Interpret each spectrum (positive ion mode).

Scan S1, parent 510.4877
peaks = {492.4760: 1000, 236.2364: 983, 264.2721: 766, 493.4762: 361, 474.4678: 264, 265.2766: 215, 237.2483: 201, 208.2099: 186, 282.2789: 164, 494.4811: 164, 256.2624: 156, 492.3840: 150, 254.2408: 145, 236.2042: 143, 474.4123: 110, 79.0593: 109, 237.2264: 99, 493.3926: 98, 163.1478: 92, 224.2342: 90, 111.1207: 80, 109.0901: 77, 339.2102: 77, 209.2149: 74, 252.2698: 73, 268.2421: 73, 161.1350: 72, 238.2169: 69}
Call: ceramide; Cer 32:1;O2; C32H63NO3; [M+H]+. Sum composition; the individual chains are not resolved. Elutes at 9.3 min.
Assigned peaks: 163.1478: C12H19+ | 236.2364: C16H30N+ | 238.2169: C15H28NO+ | 252.2698: C17H34N+ | 256.2624: C16H34NO+ | 282.2789: C18H36NO+ | 474.4678: C32H60NO+ | 492.4760: C32H62NO2+

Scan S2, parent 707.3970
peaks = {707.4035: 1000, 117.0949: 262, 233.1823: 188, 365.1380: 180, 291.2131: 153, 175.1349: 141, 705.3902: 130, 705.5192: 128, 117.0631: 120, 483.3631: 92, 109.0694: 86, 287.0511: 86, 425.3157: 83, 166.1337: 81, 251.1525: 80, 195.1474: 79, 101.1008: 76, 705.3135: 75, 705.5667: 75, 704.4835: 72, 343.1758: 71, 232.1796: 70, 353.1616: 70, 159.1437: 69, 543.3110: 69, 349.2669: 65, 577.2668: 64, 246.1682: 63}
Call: Level 4: C41H48F2N8O | [M+H]+. Elutes at 8.3 min.
Assigned peaks: 175.1349: C7H16FN4+ | 246.1682: C13H22F2NO+ | 365.1380: C23H17N4O+ | 577.2668: C33H31F2N8+ | 707.4035: C41H49F2N8O+ precursor

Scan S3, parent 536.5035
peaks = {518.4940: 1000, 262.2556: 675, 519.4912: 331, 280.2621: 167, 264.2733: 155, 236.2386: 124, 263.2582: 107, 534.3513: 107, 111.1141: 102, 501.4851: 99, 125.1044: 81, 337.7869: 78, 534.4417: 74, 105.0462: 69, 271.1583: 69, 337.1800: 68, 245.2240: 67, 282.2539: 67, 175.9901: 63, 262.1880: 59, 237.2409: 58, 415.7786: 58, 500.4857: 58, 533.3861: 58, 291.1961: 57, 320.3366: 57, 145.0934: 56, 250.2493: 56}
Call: Ion C34H66NO3+, likely [M+H]+ of C34H65NO3; structure open. Elutes at 9.4 min.
Assigned peaks: 236.2386: C16H30N+ | 245.2240: C18H29+ | 262.2556: C18H32N+ | 280.2621: C18H34NO+ | 500.4857: C34H62NO+ | 518.4940: C34H64NO2+

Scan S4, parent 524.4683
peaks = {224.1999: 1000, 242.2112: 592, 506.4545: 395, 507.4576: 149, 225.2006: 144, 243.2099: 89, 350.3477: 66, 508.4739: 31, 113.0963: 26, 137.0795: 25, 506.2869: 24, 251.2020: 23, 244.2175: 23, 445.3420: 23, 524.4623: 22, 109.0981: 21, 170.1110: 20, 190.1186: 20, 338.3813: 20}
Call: The ion is C32H62NO4+. Elutes at 8.9 min.
Assigned peaks: 224.1999: C14H26NO+ | 242.2112: C14H28NO2+ | 243.2099: C18H27+ | 506.4545: C32H60NO3+ | 524.4623: C32H62NO4+ precursor

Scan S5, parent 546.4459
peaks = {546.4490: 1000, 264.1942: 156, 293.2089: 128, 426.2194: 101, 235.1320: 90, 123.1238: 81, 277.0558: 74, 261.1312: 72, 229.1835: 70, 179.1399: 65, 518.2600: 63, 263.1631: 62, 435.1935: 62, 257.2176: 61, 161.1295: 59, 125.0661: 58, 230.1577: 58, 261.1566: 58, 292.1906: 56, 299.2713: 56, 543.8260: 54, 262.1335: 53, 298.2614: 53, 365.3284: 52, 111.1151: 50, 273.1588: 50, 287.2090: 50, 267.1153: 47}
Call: The ion is C32H61NNaO4+. This ion alone may not settle the call. Elutes at 8.9 min.
Assigned peaks: 111.1151: C8H15+ | 179.1399: C10H20NaO+ | 546.4490: C32H61NNaO4+ precursor

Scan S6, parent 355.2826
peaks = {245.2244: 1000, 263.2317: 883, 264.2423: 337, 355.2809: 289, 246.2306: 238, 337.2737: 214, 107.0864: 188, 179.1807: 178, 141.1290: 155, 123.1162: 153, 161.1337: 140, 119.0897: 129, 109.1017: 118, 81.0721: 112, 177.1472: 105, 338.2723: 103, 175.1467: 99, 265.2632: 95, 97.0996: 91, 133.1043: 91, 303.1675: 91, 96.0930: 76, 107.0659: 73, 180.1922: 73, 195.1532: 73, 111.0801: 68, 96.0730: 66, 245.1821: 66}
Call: The ion is C21H39O4+. Elutes at 5.8 min.
Assigned peaks: 97.0996: C7H13+ | 107.0864: C8H11+ | 109.1017: C8H13+ | 111.0801: C7H11O+ | 123.1162: C9H15+ | 141.1290: C9H17O+ | 161.1337: C12H17+ | 175.1467: C13H19+ | 177.1472: C9H21O3+ | 179.1807: C13H23+ | 245.2244: C18H29+ | 337.2737: C21H37O3+ | 355.2809: C21H39O4+ precursor

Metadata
Organism: Homo sapiens
Instrument: maXis
Material: skin swab
Clinical group: deceased
Method: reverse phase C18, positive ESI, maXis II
Treatment: decomposition of donor body outdoors
Extract: 80% methanol
Data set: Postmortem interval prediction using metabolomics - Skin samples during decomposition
